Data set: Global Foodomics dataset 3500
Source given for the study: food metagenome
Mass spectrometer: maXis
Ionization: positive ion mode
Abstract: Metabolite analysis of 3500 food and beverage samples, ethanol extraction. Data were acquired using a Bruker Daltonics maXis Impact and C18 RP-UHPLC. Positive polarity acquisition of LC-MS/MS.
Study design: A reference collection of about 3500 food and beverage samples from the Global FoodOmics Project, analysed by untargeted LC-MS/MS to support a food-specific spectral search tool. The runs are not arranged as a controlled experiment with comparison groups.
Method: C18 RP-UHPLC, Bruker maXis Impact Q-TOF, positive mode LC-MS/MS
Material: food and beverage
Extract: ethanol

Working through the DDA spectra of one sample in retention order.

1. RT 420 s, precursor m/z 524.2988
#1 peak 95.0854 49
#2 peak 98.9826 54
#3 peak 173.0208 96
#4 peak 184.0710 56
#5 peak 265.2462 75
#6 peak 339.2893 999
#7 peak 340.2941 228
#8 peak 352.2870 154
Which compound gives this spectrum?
Ion formula C24H47NO9P+; adduct and structure open. Confidence 1.00.
Fragment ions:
- 339.2893 C21H39O3+ (C3H8NO6P lost)
- 173.0208 C3H10O6P+
- 98.9826 H4O4P+
- 95.0854 C7H11+

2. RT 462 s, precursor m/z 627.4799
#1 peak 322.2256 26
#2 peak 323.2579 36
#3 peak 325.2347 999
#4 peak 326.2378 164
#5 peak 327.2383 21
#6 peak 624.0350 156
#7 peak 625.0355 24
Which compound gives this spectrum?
Ion formula C34H68NaO8+; adduct and structure open. Confidence 0.93.

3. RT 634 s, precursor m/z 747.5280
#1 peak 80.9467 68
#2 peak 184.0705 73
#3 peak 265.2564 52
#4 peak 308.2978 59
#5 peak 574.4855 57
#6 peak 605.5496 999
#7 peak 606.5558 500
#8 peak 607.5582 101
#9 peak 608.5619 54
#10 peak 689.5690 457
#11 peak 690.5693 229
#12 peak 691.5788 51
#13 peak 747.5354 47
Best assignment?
Ion formula C42H77NaO7P+; adduct and structure open. This ion alone may not settle the call. Confidence 0.93.

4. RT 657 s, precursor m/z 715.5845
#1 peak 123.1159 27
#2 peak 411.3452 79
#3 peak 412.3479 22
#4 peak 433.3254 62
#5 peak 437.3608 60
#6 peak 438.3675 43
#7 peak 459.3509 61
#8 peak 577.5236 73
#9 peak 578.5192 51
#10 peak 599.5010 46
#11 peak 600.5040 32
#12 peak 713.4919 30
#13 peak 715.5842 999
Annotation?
C43H80NaO6+; most likely C43H80O6 as [M+Na]+. No structure assigned. Confidence 0.98.
Fragment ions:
- 715.5842 precursor
- 599.5010 C37H68NaO4+ (C6H12O2 lost)
- 433.3254 C25H46NaO4+
- 123.1159 C9H15+

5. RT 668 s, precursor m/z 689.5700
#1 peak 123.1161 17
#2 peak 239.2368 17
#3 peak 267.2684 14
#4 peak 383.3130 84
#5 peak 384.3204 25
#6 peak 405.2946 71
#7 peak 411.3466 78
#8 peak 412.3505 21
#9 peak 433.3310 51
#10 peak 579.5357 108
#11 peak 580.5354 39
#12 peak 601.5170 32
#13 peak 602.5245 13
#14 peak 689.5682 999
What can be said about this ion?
C41H78NaO6+; most likely C41H78O6 as [M+Na]+. No structure assigned. Class: Glycerolipids. Confidence 0.98.
Fragment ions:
- 689.5682 precursor
- 579.5357 C37H71O4+ (C4H7NaO2 lost)
- 411.3466 C25H47O4+
- 405.2946 C23H42NaO4+
- 267.2684 C18H35O+
- 239.2368 C16H31O+
- 123.1161 C9H15+
